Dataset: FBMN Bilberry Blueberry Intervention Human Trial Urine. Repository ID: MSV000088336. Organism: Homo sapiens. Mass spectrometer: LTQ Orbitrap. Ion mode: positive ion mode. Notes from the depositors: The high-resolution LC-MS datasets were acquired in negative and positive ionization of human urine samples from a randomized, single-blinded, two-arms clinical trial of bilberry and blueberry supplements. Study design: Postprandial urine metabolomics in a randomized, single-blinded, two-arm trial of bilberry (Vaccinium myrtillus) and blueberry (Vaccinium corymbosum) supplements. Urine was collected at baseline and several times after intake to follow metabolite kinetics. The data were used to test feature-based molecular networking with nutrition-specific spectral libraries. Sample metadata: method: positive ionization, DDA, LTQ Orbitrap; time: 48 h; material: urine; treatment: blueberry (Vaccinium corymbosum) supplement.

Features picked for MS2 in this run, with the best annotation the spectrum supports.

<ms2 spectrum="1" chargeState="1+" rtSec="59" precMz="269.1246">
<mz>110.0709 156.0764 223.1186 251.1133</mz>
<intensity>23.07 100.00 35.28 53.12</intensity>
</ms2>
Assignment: C11H16N4O4, seen as [M+H]+. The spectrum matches N-Acetyl-L-carnosine, CC(=O)NCCC(=O)NC(Cc1cnc[nH]1)C(=O)O (MSI level 2).
Peak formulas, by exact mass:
110.0709: C5H8N3+ histidine immonium
156.0764: C6H10N3O2+ (C5H7NO2 lost)
223.1186: C10H15N4O2+ (CH2O2 lost)
251.1133: C11H15N4O3+ (H2O lost)

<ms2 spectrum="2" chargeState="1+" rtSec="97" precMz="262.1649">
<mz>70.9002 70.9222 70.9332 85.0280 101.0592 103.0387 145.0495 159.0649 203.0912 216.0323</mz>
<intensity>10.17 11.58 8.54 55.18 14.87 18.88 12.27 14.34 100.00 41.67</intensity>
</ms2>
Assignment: The ion is C12H24NO5+. Estimated probability 0.94.
Peak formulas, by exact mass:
85.0280: C4H5O2+ (C8H19NO3 lost)
101.0592: C5H9O2+ (C7H15NO3 lost)
103.0387: C4H7O3+ (C8H17NO2 lost)
145.0495: C6H9O4+ (C6H15NO lost)
159.0649: C7H11O4+ (C5H13NO lost)
203.0912: C9H15O5+ (C3H9N lost)

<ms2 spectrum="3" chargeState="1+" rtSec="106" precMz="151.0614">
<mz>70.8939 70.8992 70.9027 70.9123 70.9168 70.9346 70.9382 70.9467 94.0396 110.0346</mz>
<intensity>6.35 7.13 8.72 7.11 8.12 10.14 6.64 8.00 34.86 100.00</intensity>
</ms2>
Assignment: The ion is C6H7N4O+. Estimated probability 0.92.
Peak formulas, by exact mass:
94.0396: C4H4N3+ (C2H3NO lost)
110.0346: C4H4N3O+ (C2H3N lost)

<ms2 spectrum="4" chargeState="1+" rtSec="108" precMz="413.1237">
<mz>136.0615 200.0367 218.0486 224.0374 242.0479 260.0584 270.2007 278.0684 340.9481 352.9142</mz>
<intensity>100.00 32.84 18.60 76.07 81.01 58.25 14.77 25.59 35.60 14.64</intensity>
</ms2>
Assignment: Ion C15H21N6O6S+, likely [M+H]+ of C15H20N6O6S; structure open. Estimated probability 0.92.
Structure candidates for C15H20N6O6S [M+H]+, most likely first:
CC(=O)NC(CSCC1OC(n2cnc3c(N)ncnc32)C(O)C1O)C(=O)O (in silico) 0.19
none of these 0.81
Peak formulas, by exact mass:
136.0615: C5H6N5+
224.0374: C10H10NO3S+ (C5H11N5O3 lost)
242.0479: C10H12NO4S+ (C5H9N5O2 lost)
260.0584: C10H14NO5S+ (C5H7N5O lost)
278.0684: C10H16NO6S+ (C5H5N5 lost)

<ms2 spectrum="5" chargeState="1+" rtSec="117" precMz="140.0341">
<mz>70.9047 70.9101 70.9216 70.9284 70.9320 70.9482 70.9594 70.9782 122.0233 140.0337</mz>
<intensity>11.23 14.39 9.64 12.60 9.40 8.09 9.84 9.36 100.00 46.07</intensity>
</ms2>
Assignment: The ion is C6H6NO3+. Estimated probability 0.98.
Structure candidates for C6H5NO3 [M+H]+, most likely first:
6-hydroxynicotinate, O=C(O)c1ccc(=O)[nH]c1 0.13
2-oxo-1H-pyridine-3-carboxylic acid, O=C(O)c1ccc[nH]c1=O 0.11
none of these 0.76
Peak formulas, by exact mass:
122.0233: C6H4NO2+ (H2O lost)
140.0337: C6H6NO3+ (precursor)

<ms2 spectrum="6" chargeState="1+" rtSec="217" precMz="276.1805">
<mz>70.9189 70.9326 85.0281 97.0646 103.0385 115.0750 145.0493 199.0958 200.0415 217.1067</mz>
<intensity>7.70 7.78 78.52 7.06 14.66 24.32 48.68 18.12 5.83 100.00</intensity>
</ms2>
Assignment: [M+H]+ of CAR 6:0;O, C13H25NO5 (rule-based lipid annotation).
Peak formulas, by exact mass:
85.0281: C4H5O2+ (C9H21NO3 lost)
97.0646: C6H9O+ (C7H17NO4 lost)
103.0385: C4H7O3+ (C9H19NO2 lost)
115.0750: C6H11O2+ (C7H15NO3 lost)
145.0493: C6H9O4+ (C7H17NO lost)
199.0958: C10H15O4+ (C3H11NO lost)
217.1067: C10H17O5+ (C3H9N lost)

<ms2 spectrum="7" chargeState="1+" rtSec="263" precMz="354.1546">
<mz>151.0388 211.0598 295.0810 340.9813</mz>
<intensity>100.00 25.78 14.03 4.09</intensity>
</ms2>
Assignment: The ion is C17H24NO7+. Estimated probability 1.00.
Peak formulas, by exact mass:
151.0388: C8H7O3+
211.0598: C10H11O5+ (C7H13NO2 lost)
295.0810: C14H15O7+ (C3H9N lost)

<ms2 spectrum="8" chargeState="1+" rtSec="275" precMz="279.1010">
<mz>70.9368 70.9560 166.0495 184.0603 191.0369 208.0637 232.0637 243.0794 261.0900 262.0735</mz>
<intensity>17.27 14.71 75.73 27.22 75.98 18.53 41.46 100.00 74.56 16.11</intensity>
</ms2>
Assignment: Ion C10H19N2O5S+, likely [M+H]+ of C10H18N2O5S; structure open. Estimated probability 0.94.
Peak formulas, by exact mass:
166.0495: C8H8NO3+ (C2H11NO2S lost)
184.0603: C8H10NO4+ (C2H9NOS lost)
191.0369: C7H11O4S+ (C3H8N2O lost)
208.0637: C7H14NO4S+ (C3H5NO lost)
232.0637: C9H14NO4S+ (CH5NO lost)
243.0794: C10H15N2O3S+ (2 H2O lost)
261.0900: C10H17N2O4S+ (H2O lost)
262.0735: C10H16NO5S+ (NH3 lost)

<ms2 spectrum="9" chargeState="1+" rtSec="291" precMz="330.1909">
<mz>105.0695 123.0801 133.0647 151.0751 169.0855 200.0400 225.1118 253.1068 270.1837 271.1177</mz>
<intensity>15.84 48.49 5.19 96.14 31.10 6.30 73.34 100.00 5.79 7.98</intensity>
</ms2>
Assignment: The ion is C16H28NO6+. Estimated probability 1.00.
Peak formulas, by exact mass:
105.0695: C8H9+
123.0801: C8H11O+
133.0647: C9H9O+ (C7H19NO5 lost)
151.0751: C9H11O2+ (C7H17NO4 lost)
169.0855: C9H13O3+ (C7H15NO3 lost)
225.1118: C12H17O4+ (C4H11NO2 lost)
253.1068: C13H17O5+ (C3H11NO lost)
271.1177: C13H19O6+ (C3H9N lost)

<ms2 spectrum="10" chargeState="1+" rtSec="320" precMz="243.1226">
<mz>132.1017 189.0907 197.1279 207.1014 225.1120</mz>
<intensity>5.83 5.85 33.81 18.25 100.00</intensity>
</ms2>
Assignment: Ion C12H19O5+, likely [M+H]+ of C12H18O5; structure open. Estimated probability 0.94.
Peak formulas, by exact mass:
189.0907: C12H13O2+ (3 H2O lost)
207.1014: C12H15O3+ (2 H2O lost)
225.1120: C12H17O4+ (H2O lost)

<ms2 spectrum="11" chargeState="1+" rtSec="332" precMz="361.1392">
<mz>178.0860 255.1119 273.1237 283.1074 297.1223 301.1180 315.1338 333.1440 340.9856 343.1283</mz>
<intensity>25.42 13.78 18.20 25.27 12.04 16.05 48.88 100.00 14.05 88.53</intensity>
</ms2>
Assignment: Ion C18H21N2O6+, likely [M+H]+ of C18H20N2O6; structure open. Estimated probability 0.90.
Peak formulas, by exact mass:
178.0860: C10H12NO2+ (C8H9NO4 lost)
255.1119: C15H15N2O2+ (C3H6O4 lost)
273.1237: C15H17N2O3+ (C3H4O3 lost)
283.1074: C16H15N2O3+ (C2H6O3 lost)
297.1223: C17H17N2O3+ (CH2O2 + H2O lost)
301.1180: C16H17N2O4+ (C2H4O2 lost)
315.1338: C17H19N2O4+ (CH2O2 lost)
333.1440: C17H21N2O5+ (CO lost)
343.1283: C18H19N2O5+ (H2O lost)

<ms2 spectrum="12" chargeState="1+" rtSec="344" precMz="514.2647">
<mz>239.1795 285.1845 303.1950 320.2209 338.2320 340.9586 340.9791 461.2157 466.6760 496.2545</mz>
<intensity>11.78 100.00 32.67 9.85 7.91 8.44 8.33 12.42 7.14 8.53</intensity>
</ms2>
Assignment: Ion C25H40NO10+, likely [M+NH4]+ of C25H36O10; structure open. Estimated probability 0.93.
Structure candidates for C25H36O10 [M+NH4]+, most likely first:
Atractyligenin 2-glucuronide, C=C1C2CCC3C4(C)CC(OC5OC(C(=O)O)C(O)C(O)C5O)CC(C(=O)O)C4CCC3(C2)C1O 0.11
none of these 0.89
Peak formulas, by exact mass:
239.1795: C18H23+
285.1845: C19H25O2+
303.1950: C19H27O3+
320.2209: C19H30NO3+ (C6H10O7 lost)
338.2320: C19H32NO4+ (C6H8O6 lost)
461.2157: C25H33O8+ (2 H2O + NH3 lost)
496.2545: C25H38NO9+ (H2O lost)

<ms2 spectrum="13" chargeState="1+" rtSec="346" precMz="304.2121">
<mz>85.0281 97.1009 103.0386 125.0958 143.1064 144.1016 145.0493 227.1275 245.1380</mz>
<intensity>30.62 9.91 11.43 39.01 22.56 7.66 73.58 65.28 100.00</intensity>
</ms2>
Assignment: The ion is C15H30NO5+. Estimated probability 0.98.
Peak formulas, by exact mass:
85.0281: C4H5O2+
97.1009: C7H13+
103.0386: C4H7O3+
125.0958: C8H13O+ (C7H17NO4 lost)
143.1064: C8H15O2+ (C7H15NO3 lost)
144.1016: C7H14NO2+ (C8H16O3 lost)
145.0493: C6H9O4+ (C9H21NO lost)
227.1275: C12H19O4+ (C3H11NO lost)
245.1380: C12H21O5+ (C3H9N lost)

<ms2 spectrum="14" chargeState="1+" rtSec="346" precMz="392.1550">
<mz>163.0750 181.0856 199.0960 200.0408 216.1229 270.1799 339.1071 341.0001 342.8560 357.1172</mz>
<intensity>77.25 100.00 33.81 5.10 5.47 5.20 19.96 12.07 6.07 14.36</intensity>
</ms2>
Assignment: Ion C16H26NO10+, likely [M+NH4]+ of C16H22O10; structure open. Estimated probability 0.95.
Peak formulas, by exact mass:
163.0750: C10H11O2+
181.0856: C10H13O3+
199.0960: C10H15O4+ (C6H11NO6 lost)
216.1229: C10H18NO4+ (C6H8O6 lost)
339.1071: C16H19O8+ (2 H2O + NH3 lost)
357.1172: C16H21O9+ (H2O + NH3 lost)

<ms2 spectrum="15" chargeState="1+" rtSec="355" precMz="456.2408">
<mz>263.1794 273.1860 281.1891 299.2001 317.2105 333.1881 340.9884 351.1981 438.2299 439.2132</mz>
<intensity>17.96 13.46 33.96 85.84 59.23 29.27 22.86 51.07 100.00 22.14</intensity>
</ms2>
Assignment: The ion is C23H38NO6S+. Estimated probability 0.96.
Peak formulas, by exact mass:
263.1794: C20H23+ (C3H15NO6S lost)
281.1891: C20H25O+ (C3H13NO5S lost)
299.2001: C20H27O2+ (C3H11NO4S lost)
317.2105: C20H29O3+ (C3H9NO3S lost)
333.1881: C20H29O2S+ (C3H9NO4 lost)
351.1981: C20H31O3S+ (C3H7NO3 lost)
438.2299: C23H36NO5S+ (H2O lost)
439.2132: C23H35O6S+ (NH3 lost)

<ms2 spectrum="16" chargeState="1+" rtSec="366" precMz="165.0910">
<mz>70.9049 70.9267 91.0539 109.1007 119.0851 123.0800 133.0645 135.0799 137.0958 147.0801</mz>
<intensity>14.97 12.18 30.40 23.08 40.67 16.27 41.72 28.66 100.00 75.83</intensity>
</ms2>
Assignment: The ion is C10H13O2+. Estimated probability 1.00.
Peak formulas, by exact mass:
91.0539: C7H7+ (C3H6O2 lost)
109.1007: C8H13+ (C2O2 lost)
119.0851: C9H11+ (CH2O2 lost)
123.0800: C8H11O+ (C2H2O lost)
133.0645: C9H9O+ (CH4O lost)
135.0799: C9H11O+ (CH2O lost)
137.0958: C9H13O+ (CO lost)
147.0801: C10H11O+ (H2O lost)

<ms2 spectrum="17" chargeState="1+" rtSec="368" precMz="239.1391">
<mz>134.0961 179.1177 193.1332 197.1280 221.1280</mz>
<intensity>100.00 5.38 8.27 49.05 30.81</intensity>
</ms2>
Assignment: Ion C12H19N2O3+, likely [M+H]+ of C12H18N2O3; structure open. Class: Carboxylic acids and derivatives. Estimated probability 0.92.
Structure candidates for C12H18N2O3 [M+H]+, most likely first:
CC(=O)NC(CCCCn1cccc1)C(=O)O (in silico) 0.18
none of these 0.82
Peak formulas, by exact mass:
134.0961: C9H12N+ (C3H7NO3 lost)
179.1177: C10H15N2O+ (C2H4O2 lost)
193.1332: C11H17N2O+ (CH2O2 lost)
197.1280: C10H17N2O2+ (C2H2O lost)
221.1280: C12H17N2O2+ (H2O lost)

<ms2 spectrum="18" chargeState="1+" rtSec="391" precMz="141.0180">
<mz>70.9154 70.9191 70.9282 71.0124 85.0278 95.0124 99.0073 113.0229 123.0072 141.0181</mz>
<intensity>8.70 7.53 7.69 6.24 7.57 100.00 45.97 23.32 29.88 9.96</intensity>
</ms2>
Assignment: The ion is C6H5O4+. Estimated probability 1.00.
Structure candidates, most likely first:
3,5-dihydroxycyclohexa-3,5-diene-1,2-dione, O=C1C=C(O)C=C(O)C1=O as [M+H]+ 0.29
3-hydroxy-cis,cis-muconic acid, O=C(O)C=CC(O)=CC(=O)O as [M+H-H2O]+ 0.05
none of these 0.66
Peak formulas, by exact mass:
71.0124: C3H3O2+ (C3H2O2 lost)
85.0278: C4H5O2+ (C2O2 lost)
95.0124: C5H3O2+ (CH2O2 lost)
99.0073: C4H3O3+ (C2H2O lost)
113.0229: C5H5O3+ (CO lost)
141.0181: C6H5O4+ (precursor)

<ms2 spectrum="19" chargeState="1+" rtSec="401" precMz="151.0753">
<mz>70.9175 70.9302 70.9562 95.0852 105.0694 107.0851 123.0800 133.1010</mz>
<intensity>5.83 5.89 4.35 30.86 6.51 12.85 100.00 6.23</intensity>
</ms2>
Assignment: The ion is C9H11O2+. Estimated probability 1.00.
Peak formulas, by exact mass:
95.0852: C7H11+ (C2O2 lost)
105.0694: C8H9+ (CH2O2 lost)
107.0851: C8H11+ (CO2 lost)
123.0800: C8H11O+ (CO lost)

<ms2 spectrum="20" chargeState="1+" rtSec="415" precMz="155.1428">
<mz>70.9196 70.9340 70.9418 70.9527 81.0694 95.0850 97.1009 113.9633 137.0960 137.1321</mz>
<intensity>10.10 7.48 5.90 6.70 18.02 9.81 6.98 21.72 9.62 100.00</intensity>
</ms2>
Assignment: The ion is C10H19O+. Estimated probability 1.00.
Structure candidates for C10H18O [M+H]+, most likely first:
Eucalyptol, CC12CCC(CC1)C(C)(C)O2 0.06
Fenchol, CC12CCC(C1)C(C)(C)C2O 0.04
menthone, CC1CCC(C(C)C)C(=O)C1 0.03
Borneol, CC1(C)C2CCC1(C)C(O)C2 0.03
none of these 0.84
Peak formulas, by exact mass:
81.0694: C6H9+ (C4H10O lost)
95.0850: C7H11+ (C3H8O lost)
97.1009: C7H13+ (C3H6O lost)
137.1321: C10H17+ (H2O lost)

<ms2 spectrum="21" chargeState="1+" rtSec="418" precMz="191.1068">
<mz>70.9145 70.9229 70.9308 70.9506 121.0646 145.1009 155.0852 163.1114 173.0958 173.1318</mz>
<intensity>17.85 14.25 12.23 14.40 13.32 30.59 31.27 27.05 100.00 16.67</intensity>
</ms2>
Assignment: The ion is C12H15O2+. Estimated probability 0.98.
Structure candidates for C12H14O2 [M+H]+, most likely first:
Butylphthalide, CCCCC1OC(=O)c2ccccc21 0.24
none of these 0.76
Peak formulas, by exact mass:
121.0646: C8H9O+ (C4H6O lost)
145.1009: C11H13+ (CH2O2 lost)
155.0852: C12H11+ (2 H2O lost)
163.1114: C11H15O+ (CO lost)
173.0958: C12H13O+ (H2O lost)

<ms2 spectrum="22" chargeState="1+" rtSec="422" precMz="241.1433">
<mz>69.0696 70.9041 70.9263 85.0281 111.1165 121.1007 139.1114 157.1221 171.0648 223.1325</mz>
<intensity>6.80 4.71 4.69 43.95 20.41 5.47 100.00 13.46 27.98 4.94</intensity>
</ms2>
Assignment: The ion is C13H21O4+. Estimated probability 0.98.
Peak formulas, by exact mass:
69.0696: C5H9+ (C8H12O4 lost)
85.0281: C4H5O2+ (C9H16O2 lost)
111.1165: C8H15+ (C5H6O4 lost)
121.1007: C9H13+ (C4H8O4 lost)
139.1114: C9H15O+ (C4H6O3 lost)
157.1221: C9H17O2+ (C4H4O2 lost)
171.0648: C8H11O4+ (C5H10 lost)
223.1325: C13H19O3+ (H2O lost)

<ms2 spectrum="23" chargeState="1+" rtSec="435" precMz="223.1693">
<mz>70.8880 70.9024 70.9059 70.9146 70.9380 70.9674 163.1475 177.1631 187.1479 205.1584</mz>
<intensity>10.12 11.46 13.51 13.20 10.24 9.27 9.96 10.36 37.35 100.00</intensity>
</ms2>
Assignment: The ion is C14H23O2+. Estimated probability 0.98.
Peak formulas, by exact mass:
163.1475: C12H19+ (C2H4O2 lost)
177.1631: C13H21+ (CH2O2 lost)
187.1479: C14H19+ (2 H2O lost)
205.1584: C14H21O+ (H2O lost)

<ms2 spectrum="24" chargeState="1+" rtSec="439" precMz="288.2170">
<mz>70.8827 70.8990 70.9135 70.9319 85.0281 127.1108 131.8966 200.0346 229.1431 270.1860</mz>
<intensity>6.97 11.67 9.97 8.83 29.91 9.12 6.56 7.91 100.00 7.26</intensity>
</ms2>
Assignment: The ion is C15H30NO4+. Class: Fatty Acyls. Estimated probability 1.00.
Peak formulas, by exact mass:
85.0281: C4H5O2+
127.1108: C8H15O+ (C7H15NO3 lost)
229.1431: C12H21O4+ (C3H9N lost)

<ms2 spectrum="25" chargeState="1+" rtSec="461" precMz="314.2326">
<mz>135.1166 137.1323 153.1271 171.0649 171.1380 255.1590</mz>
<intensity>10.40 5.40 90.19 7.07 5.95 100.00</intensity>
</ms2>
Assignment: The ion is C17H32NO4+. Estimated probability 1.00.
Peak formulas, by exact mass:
135.1166: C10H15+ (C7H17NO4 lost)
137.1323: C10H17+ (C7H15NO4 lost)
153.1271: C10H17O+ (C7H15NO3 lost)
171.0649: C8H11O4+ (C9H21N lost)
171.1380: C10H19O2+ (C7H13NO2 lost)
255.1590: C14H23O4+ (C3H9N lost)

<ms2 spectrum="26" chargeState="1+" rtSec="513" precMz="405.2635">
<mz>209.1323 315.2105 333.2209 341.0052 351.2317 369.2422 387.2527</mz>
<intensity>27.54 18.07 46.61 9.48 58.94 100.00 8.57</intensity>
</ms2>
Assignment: Ion C24H37O5+, likely [M+H]+ of C24H36O5; structure open. Estimated probability 0.86.
Structure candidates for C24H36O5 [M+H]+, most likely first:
12alpha-hydroxy-3,7-diketocholanic acid, CC(CCC(=O)O)C1CCC2C3C(=O)CC4CC(=O)CCC4(C)C3CC(O)C12C 0.12
3alpha,12alpha-Dihydroxy-6-oxo-5beta-chol-7-en-24-oic Acid, CC(CCC(=O)O)C1CCC2C3=CC(=O)C4CC(O)CCC4(C)C3CC(O)C21C 0.06
none of these 0.82
Peak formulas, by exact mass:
209.1323: C16H17+ (C8H20O5 lost)
315.2105: C24H27+ (H10O5 lost)
333.2209: C24H29O+ (H8O4 lost)
351.2317: C24H31O2+ (3 H2O lost)
369.2422: C24H33O3+ (2 H2O lost)
387.2527: C24H35O4+ (H2O lost)

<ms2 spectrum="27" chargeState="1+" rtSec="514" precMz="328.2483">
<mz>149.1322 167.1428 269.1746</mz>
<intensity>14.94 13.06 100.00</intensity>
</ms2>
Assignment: The ion is C18H34NO4+. Estimated probability 1.00.
Peak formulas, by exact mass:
149.1322: C11H17+ (C7H17NO4 lost)
167.1428: C11H19O+ (C7H15NO3 lost)
269.1746: C15H25O4+ (C3H9N lost)

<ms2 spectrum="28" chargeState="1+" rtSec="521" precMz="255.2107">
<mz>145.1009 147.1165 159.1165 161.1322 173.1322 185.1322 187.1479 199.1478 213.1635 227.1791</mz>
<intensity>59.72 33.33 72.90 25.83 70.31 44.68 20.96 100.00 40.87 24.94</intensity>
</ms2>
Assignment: The ion is C19H27+. May be an in-source fragment. Estimated probability 1.00.
Peak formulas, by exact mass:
145.1009: C11H13+ (C8H14 lost)
147.1165: C11H15+ (C8H12 lost)
159.1165: C12H15+ (C7H12 lost)
161.1322: C12H17+ (C7H10 lost)
173.1322: C13H17+ (C6H10 lost)
185.1322: C14H17+ (C5H10 lost)
187.1479: C14H19+ (C5H8 lost)
199.1478: C15H19+ (C4H8 lost)
213.1635: C16H21+ (C3H6 lost)
227.1791: C17H23+ (C2H4 lost)

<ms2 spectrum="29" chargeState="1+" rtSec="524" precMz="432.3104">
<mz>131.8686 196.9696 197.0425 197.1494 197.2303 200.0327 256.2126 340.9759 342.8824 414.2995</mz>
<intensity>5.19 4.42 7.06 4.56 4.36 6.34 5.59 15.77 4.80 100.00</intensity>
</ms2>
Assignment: The ion is C26H42NO4+. Estimated probability 0.98.
Peak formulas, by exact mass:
414.2995: C26H40NO3+ (H2O lost)

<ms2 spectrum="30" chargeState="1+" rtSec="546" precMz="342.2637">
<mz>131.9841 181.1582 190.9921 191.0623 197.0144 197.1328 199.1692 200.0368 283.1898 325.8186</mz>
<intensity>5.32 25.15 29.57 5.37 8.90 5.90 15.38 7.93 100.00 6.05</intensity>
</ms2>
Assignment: The ion is C19H36NO4+. Class: Fatty Acyls. Estimated probability 0.92.
Peak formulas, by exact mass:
181.1582: C12H21O+ (C7H15NO3 lost)
199.1692: C12H23O2+ (C7H13NO2 lost)
283.1898: C16H27O4+ (C3H9N lost)

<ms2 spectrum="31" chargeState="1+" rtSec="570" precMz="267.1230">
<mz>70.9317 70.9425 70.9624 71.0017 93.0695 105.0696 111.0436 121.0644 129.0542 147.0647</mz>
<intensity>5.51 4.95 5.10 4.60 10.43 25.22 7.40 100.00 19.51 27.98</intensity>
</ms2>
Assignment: The ion is C14H19O5+. Estimated probability 0.99.
Peak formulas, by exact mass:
93.0695: C7H9+ (C7H10O5 lost)
105.0696: C8H9+ (C6H10O5 lost)
111.0436: C6H7O2+ (C8H12O3 lost)
121.0644: C8H9O+ (C6H10O4 lost)
129.0542: C6H9O3+ (C8H10O2 lost)
147.0647: C6H11O4+ (C8H8O lost)

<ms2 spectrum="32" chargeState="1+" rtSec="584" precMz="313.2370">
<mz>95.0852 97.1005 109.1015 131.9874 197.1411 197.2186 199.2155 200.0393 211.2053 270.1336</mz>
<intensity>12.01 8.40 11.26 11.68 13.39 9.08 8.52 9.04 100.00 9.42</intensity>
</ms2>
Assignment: The ion is C18H33O4+. Estimated probability 0.98.
Peak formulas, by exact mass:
95.0852: C7H11+
97.1005: C7H13+
109.1015: C8H13+
211.2053: C14H27O+ (C4H6O3 lost)

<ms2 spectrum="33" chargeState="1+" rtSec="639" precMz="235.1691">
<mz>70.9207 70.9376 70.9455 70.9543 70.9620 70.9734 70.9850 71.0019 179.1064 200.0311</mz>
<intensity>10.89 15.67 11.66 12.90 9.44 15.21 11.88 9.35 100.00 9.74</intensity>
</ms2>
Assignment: The ion is C15H23O2+. Estimated probability 0.96.
Structure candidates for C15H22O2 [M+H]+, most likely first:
3,5-Ditert-butyl-4-hydroxybenzaldehyde, CC(C)(C)c1cc(C=O)cc(C(C)(C)C)c1O 0.24
none of these 0.76
Peak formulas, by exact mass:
179.1064: C11H15O2+ (C4H8 lost)
